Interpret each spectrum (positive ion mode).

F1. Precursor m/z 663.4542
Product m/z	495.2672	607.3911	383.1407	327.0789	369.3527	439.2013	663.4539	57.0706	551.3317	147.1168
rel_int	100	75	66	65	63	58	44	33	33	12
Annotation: Ion C42H64O4P+, likely [M+H]+ of C42H63O4P; structure open. Confidence 0.96. It comes off at 949 s.
Possible structures for C42H63O4P [M+H]+ (probability): Tris(2,4-di-tert-butylphenyl)phosphate, CC(C)(C)c1ccc(OP(=O)(Oc2ccc(C(C)(C)C)cc2C(C)(C)C)Oc2ccc(C(C)(C)C)cc2C(C)(C)C)c(C(C)(C)C)c1, p=0.30; tris(3,5-ditert-butylphenyl) phosphate, CC(C)(C)c1cc(OP(=O)(Oc2cc(C(C)(C)C)cc(C(C)(C)C)c2)Oc2cc(C(C)(C)C)cc(C(C)(C)C)c2)cc(C(C)(C)C)c1, p=0.04; tris(3,4-ditert-butylphenyl) phosphate, CC(C)(C)c1ccc(OP(=O)(Oc2ccc(C(C)(C)C)c(C(C)(C)C)c2)Oc2ccc(C(C)(C)C)c(C(C)(C)C)c2)cc1C(C)(C)C, p=0.03; something else, p=0.63
Peak formulas, by exact mass: 57.0706: C4H9+; 147.1168: C11H15+; 327.0789: C18H16O4P+; 369.3527: C27H45+; 383.1407: C22H24O4P+; 495.2672: C30H40O4P+ loss of C12H24; 551.3317: C34H48O4P+ loss of C8H16; 607.3911: C38H56O4P+ loss of C4H8; 663.4539: C42H64O4P+ precursor

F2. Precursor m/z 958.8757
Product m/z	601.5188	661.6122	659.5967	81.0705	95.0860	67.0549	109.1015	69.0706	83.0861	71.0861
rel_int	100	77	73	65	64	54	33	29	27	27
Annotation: The ion is C61H116NO6+. Confidence 1.00. It comes off at 828 s.
Peak formulas, by exact mass: 67.0549: C5H7+; 69.0706: C5H9+; 71.0861: C5H11+; 81.0705: C6H9+; 83.0861: C6H11+; 95.0860: C7H11+; 109.1015: C8H13+; 601.5188: C39H69O4+; 659.5967: C43H79O4+; 661.6122: C43H81O4+

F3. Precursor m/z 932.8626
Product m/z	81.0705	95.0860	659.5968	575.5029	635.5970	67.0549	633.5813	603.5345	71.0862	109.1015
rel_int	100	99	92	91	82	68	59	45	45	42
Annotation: The ion is C59H114NO6+. Confidence 1.00. It comes off at 827 s.
Peak formulas, by exact mass: 67.0549: C5H7+; 71.0862: C5H11+; 81.0705: C6H9+; 95.0860: C7H11+; 109.1015: C8H13+; 575.5029: C37H67O4+; 603.5345: C39H71O4+; 633.5813: C41H77O4+; 635.5970: C41H79O4+; 659.5968: C43H79O4+

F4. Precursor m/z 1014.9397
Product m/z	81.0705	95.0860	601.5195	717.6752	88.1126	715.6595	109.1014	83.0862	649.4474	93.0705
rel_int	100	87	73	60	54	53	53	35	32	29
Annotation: The ion is C65H124NO6+. Confidence 0.99. It comes off at 854 s.
Peak formulas, by exact mass: 81.0705: C6H9+; 83.0862: C6H11+; 93.0705: C7H9+; 95.0860: C7H11+; 109.1014: C8H13+; 601.5195: C39H69O4+; 715.6595: C47H87O4+; 717.6752: C47H89O4+

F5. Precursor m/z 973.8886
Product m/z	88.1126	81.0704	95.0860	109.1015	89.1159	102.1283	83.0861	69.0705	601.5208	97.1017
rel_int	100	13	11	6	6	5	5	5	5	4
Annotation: The ion is C61H117N2O6+. This ion alone may not settle the call. Confidence 0.97. It comes off at 830 s.
Peak formulas, by exact mass: 69.0705: C5H9+; 81.0704: C6H9+; 83.0861: C6H11+; 88.1126: C5H14N+; 95.0860: C7H11+; 97.1017: C7H13+; 102.1283: C6H16N+; 109.1015: C8H13+

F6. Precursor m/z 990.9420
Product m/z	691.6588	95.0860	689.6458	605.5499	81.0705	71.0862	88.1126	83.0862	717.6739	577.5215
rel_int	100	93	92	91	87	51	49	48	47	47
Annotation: The ion is C63H124NO6+. Confidence 0.99. It comes off at 863 s.
Peak formulas, by exact mass: 71.0862: C5H11+; 81.0705: C6H9+; 83.0862: C6H11+; 95.0860: C7H11+; 577.5215: C37H69O4+; 605.5499: C39H73O4+; 689.6458: C45H85O4+; 691.6588: C45H87O4+; 717.6739: C47H89O4+

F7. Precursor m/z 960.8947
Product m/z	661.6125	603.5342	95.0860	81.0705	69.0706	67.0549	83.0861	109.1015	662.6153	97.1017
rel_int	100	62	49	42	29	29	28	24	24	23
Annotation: The ion is C61H118NO6+. Likely class: Glycerolipids. Confidence 1.00. It comes off at 837 s.
Peak formulas, by exact mass: 67.0549: C5H7+; 69.0706: C5H9+; 81.0705: C6H9+; 83.0861: C6H11+; 95.0860: C7H11+; 97.1017: C7H13+; 109.1015: C8H13+; 603.5342: C39H71O4+; 661.6125: C43H81O4+

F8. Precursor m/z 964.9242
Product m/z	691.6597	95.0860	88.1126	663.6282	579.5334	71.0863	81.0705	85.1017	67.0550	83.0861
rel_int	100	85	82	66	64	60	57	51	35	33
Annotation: The ion is C61H122NO6+. Confidence 0.98. It comes off at 865 s.
Peak formulas, by exact mass: 67.0550: C5H7+; 71.0863: C5H11+; 81.0705: C6H9+; 83.0861: C6H11+; 85.1017: C6H13+; 95.0860: C7H11+; 579.5334: C37H71O4+; 663.6282: C43H83O4+; 691.6597: C45H87O4+

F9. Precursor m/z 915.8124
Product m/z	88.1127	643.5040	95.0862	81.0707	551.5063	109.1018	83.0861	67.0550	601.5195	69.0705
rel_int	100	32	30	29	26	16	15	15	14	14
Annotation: The ion is C57H107N2O6+. This ion alone may not settle the call. Confidence 0.93. It comes off at 898 s.
Peak formulas, by exact mass: 67.0550: C5H7+; 69.0705: C5H9+; 81.0707: C6H9+; 83.0861: C6H11+; 88.1127: C5H14N+; 95.0862: C7H11+; 109.1018: C8H13+; 551.5063: C35H67O4+

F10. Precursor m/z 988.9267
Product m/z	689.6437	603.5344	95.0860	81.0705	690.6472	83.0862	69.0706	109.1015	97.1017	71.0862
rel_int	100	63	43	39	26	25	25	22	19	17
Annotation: The ion is C63H122NO6+. Confidence 1.00. It comes off at 850 s.
Peak formulas, by exact mass: 69.0706: C5H9+; 71.0862: C5H11+; 81.0705: C6H9+; 83.0862: C6H11+; 95.0860: C7H11+; 97.1017: C7H13+; 109.1015: C8H13+; 603.5344: C39H71O4+; 689.6437: C45H85O4+

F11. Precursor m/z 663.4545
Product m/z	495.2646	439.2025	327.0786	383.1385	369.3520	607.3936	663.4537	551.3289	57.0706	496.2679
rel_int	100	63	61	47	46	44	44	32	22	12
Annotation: Formula C42H63O4P, ion [M+H]+. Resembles Tris(2,4-di-tert-butylphenyl)phosphate (CC(C)(C)c1ccc(OP(=O)(Oc2ccc(C(C)(C)C)cc2C(C)(C)C)Oc2ccc(C(C)(C)C)cc2C(C)(C)C)c(C(C)(C)C)c1) but not peak for peak; possibly an isomer. It comes off at 926 s.
Peak formulas, by exact mass: 327.0786: C18H16O4P+; 439.2025: C26H32O4P+; 495.2646: C30H40O4P+ loss of C12H24; 551.3289: C34H48O4P+ loss of C8H16; 607.3936: C38H56O4P+ loss of C4H8; 663.4537: C42H64O4P+ precursor

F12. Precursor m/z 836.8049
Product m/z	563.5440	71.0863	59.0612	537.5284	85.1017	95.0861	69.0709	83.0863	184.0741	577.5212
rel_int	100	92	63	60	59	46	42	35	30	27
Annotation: The ion is C53H106NO5+. Confidence 0.98. It comes off at 821 s.
Peak formulas, by exact mass: 69.0709: C5H9+; 71.0863: C5H11+; 83.0863: C6H11+; 85.1017: C6H13+; 95.0861: C7H11+; 184.0741: C9H12O4+•; 537.5284: C35H69O3+; 563.5440: C37H71O3+

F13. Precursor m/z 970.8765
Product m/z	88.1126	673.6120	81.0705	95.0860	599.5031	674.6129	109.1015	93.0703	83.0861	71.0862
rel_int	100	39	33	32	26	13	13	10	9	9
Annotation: The ion is C62H116NO6+. Confidence 1.00. It comes off at 820 s.
Peak formulas, by exact mass: 71.0862: C5H11+; 81.0705: C6H9+; 83.0861: C6H11+; 93.0703: C7H9+; 95.0860: C7H11+; 109.1015: C8H13+; 599.5031: C39H67O4+; 673.6120: C44H81O4+

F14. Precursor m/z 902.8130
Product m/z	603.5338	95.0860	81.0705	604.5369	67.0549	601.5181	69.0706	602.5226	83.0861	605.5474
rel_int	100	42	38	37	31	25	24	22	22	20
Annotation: [M+NH4]+ of TG 54:3, C57H104O6 (rule-based lipid annotation). Sum composition; the individual chains are not resolved. It comes off at 828 s.
Peak formulas, by exact mass: 67.0549: C5H7+; 69.0706: C5H9+; 81.0705: C6H9+; 83.0861: C6H11+; 95.0860: C7H11+; 601.5181: C39H69O4+; 603.5338: C39H71O4+

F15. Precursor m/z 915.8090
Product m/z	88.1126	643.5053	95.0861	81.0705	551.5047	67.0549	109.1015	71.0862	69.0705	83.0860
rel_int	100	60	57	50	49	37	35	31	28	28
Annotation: The ion is C57H107N2O6+. This ion alone may not settle the call. Confidence 0.97. It comes off at 825 s.
Peak formulas, by exact mass: 67.0549: C5H7+; 69.0705: C5H9+; 71.0862: C5H11+; 81.0705: C6H9+; 83.0860: C6H11+; 88.1126: C5H14N+; 95.0861: C7H11+; 109.1015: C8H13+; 551.5047: C35H67O4+

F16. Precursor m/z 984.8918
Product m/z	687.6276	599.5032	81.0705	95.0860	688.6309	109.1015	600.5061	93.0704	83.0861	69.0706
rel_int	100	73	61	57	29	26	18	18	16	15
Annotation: The ion is C63H118NO6+. Confidence 1.00. It comes off at 829 s.
Peak formulas, by exact mass: 69.0706: C5H9+; 81.0705: C6H9+; 83.0861: C6H11+; 93.0704: C7H9+; 95.0860: C7H11+; 109.1015: C8H13+; 599.5032: C39H67O4+; 687.6276: C45H83O4+

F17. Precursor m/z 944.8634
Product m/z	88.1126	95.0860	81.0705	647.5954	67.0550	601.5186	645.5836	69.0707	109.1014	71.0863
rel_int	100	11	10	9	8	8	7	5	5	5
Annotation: The ion is C60H114NO6+. Confidence 0.99. It comes off at 818 s.
Peak formulas, by exact mass: 67.0550: C5H7+; 69.0707: C5H9+; 71.0863: C5H11+; 81.0705: C6H9+; 95.0860: C7H11+; 109.1014: C8H13+; 601.5186: C39H69O4+; 645.5836: C42H77O4+; 647.5954: C42H79O4+

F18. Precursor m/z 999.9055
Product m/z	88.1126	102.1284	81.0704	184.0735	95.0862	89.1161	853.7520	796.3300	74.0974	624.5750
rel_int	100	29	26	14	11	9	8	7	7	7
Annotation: The ion is C63H119N2O6+. This ion alone may not settle the call. Confidence 0.93. It comes off at 826 s.
Peak formulas, by exact mass: 74.0974: C4H12N+; 81.0704: C6H9+; 88.1126: C5H14N+; 95.0862: C7H11+; 102.1284: C6H16N+; 184.0735: C9H12O4+•; 624.5750: C42H74NO2+

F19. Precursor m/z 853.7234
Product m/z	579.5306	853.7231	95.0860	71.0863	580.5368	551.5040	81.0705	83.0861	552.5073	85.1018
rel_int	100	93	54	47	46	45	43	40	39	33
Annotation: Tentative composition C53H98NaO6+. It comes off at 828 s.
Peak formulas, by exact mass: 71.0863: C5H11+; 81.0705: C6H9+; 83.0861: C6H11+; 85.1018: C6H13+; 95.0860: C7H11+; 579.5306: C35H72NaO4+; 853.7231: C53H98NaO6+ precursor

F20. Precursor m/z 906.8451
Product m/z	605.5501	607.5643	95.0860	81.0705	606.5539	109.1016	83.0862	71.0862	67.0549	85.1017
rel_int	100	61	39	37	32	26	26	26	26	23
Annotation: Lipid: TG 54:1 (C57H108O6, [M+NH4]+). It comes off at 828 s.
Peak formulas, by exact mass: 67.0549: C5H7+; 71.0862: C5H11+; 81.0705: C6H9+; 83.0862: C6H11+; 85.1017: C6H13+; 95.0860: C7H11+; 109.1016: C8H13+; 605.5501: C39H73O4+; 607.5643: C39H75O4+

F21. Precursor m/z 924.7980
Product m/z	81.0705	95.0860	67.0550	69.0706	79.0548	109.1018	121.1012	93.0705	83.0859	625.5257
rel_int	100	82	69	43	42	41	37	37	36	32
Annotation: The ion is C59H106NO6+. Likely class: Glycerolipids. Confidence 1.00. It comes off at 856 s.
Peak formulas, by exact mass: 67.0550: C5H7+; 69.0706: C5H9+; 79.0548: C6H7+; 81.0705: C6H9+; 83.0859: C6H11+; 93.0705: C7H9+; 95.0860: C7H11+; 109.1018: C8H13+; 121.1012: C9H13+; 625.5257: C41H69O4+

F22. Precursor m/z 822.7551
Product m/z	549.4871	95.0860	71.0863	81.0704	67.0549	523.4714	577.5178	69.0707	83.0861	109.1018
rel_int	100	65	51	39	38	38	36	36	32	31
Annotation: triacylglycerol; TG 48:1; C51H96O6; [M+NH4]+. It comes off at 845 s.
Peak formulas, by exact mass: 67.0549: C5H7+; 69.0707: C5H9+; 71.0863: C5H11+; 81.0704: C6H9+; 83.0861: C6H11+; 95.0860: C7H11+; 109.1018: C8H13+; 523.4714: C33H63O4+; 549.4871: C35H65O4+; 577.5178: C37H69O4+

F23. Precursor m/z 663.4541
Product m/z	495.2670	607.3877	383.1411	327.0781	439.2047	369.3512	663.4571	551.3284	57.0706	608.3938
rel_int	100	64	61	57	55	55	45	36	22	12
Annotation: Ion C42H64O4P+, likely [M+H]+ of C42H63O4P; structure open. Confidence 0.96. It comes off at 902 s.
Possible structures for C42H63O4P [M+H]+ (probability): Tris(2,4-di-tert-butylphenyl)phosphate, CC(C)(C)c1ccc(OP(=O)(Oc2ccc(C(C)(C)C)cc2C(C)(C)C)Oc2ccc(C(C)(C)C)cc2C(C)(C)C)c(C(C)(C)C)c1, p=0.30; tris(3,5-ditert-butylphenyl) phosphate, CC(C)(C)c1cc(OP(=O)(Oc2cc(C(C)(C)C)cc(C(C)(C)C)c2)Oc2cc(C(C)(C)C)cc(C(C)(C)C)c2)cc(C(C)(C)C)c1, p=0.04; tris(3,4-ditert-butylphenyl) phosphate, CC(C)(C)c1ccc(OP(=O)(Oc2ccc(C(C)(C)C)c(C(C)(C)C)c2)Oc2ccc(C(C)(C)C)c(C(C)(C)C)c2)cc1C(C)(C)C, p=0.03; something else, p=0.63
Peak formulas, by exact mass: 57.0706: C4H9+; 327.0781: C18H16O4P+; 369.3512: C27H45+; 383.1411: C22H24O4P+; 439.2047: C26H32O4P+; 495.2670: C30H40O4P+ loss of C12H24; 551.3284: C34H48O4P+ loss of C8H16; 663.4571: C42H64O4P+ precursor

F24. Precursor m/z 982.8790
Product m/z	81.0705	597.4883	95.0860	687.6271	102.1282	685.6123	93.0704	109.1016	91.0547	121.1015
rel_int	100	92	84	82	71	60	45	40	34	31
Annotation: The ion is C63H116NO6+. Likely class: Glycerolipids. Confidence 1.00. It comes off at 819 s.
Peak formulas, by exact mass: 81.0705: C6H9+; 91.0547: C7H7+; 93.0704: C7H9+; 95.0860: C7H11+; 109.1016: C8H13+; 121.1015: C9H13+; 597.4883: C39H65O4+; 685.6123: C45H81O4+; 687.6271: C45H83O4+

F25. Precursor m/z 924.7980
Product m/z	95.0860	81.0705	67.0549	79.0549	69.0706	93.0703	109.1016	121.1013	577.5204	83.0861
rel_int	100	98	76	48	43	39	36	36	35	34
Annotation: The ion is C59H106NO6+. Confidence 1.00. It comes off at 831 s.
Peak formulas, by exact mass: 67.0549: C5H7+; 69.0706: C5H9+; 79.0549: C6H7+; 81.0705: C6H9+; 83.0861: C6H11+; 93.0703: C7H9+; 95.0860: C7H11+; 109.1016: C8H13+; 121.1013: C9H13+; 577.5204: C37H69O4+

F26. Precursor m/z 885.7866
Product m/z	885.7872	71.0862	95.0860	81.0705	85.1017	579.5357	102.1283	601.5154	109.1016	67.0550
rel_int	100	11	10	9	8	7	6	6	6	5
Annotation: Ion C55H106NaO6+, likely [M+Na]+ of C55H106O6; structure open. Confidence 0.92. It comes off at 824 s.
Peak formulas, by exact mass: 67.0550: C5H7+; 71.0862: C5H11+; 81.0705: C6H9+; 85.1017: C6H13+; 95.0860: C7H11+; 109.1016: C8H13+; 601.5154: C37H70NaO4+; 885.7872: C55H106NaO6+ precursor

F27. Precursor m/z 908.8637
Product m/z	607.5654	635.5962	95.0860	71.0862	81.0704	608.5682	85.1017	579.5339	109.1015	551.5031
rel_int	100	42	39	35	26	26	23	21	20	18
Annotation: [M+NH4]+ of TG 54:0, C57H110O6 (rule-based lipid annotation). It comes off at 838 s.
Peak formulas, by exact mass: 71.0862: C5H11+; 81.0704: C6H9+; 85.1017: C6H13+; 95.0860: C7H11+; 109.1015: C8H13+; 551.5031: C35H67O4+; 579.5339: C37H71O4+; 607.5654: C39H75O4+; 635.5962: C41H79O4+

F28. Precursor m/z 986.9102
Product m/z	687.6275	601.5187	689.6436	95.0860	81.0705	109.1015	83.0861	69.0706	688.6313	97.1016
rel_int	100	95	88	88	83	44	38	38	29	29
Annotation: The ion is C63H120NO6+. Likely class: Glycerolipids. Confidence 1.00. It comes off at 838 s.
Peak formulas, by exact mass: 69.0706: C5H9+; 81.0705: C6H9+; 83.0861: C6H11+; 95.0860: C7H11+; 97.1016: C7H13+; 109.1015: C8H13+; 601.5187: C39H69O4+; 687.6275: C45H83O4+; 689.6436: C45H85O4+

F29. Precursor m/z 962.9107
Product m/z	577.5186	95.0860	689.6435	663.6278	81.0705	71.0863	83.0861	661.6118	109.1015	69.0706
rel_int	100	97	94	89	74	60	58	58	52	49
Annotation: The ion is C61H120NO6+. Likely class: Glycerolipids. Confidence 1.00. It comes off at 850 s.
Peak formulas, by exact mass: 69.0706: C5H9+; 71.0863: C5H11+; 81.0705: C6H9+; 83.0861: C6H11+; 95.0860: C7H11+; 109.1015: C8H13+; 577.5186: C37H69O4+; 661.6118: C43H81O4+; 663.6278: C43H83O4+; 689.6435: C45H85O4+

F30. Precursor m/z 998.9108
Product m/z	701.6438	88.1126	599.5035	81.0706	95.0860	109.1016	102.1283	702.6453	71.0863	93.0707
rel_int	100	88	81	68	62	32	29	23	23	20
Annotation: The ion is C64H120NO6+. Confidence 1.00. It comes off at 837 s.
Peak formulas, by exact mass: 71.0863: C5H11+; 81.0706: C6H9+; 93.0707: C7H9+; 95.0860: C7H11+; 109.1016: C8H13+; 599.5035: C39H67O4+; 701.6438: C46H85O4+

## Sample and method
Source: Homo sapiens
Extract: chloroform/methanol (2:1)
Material: plasma
Dataset: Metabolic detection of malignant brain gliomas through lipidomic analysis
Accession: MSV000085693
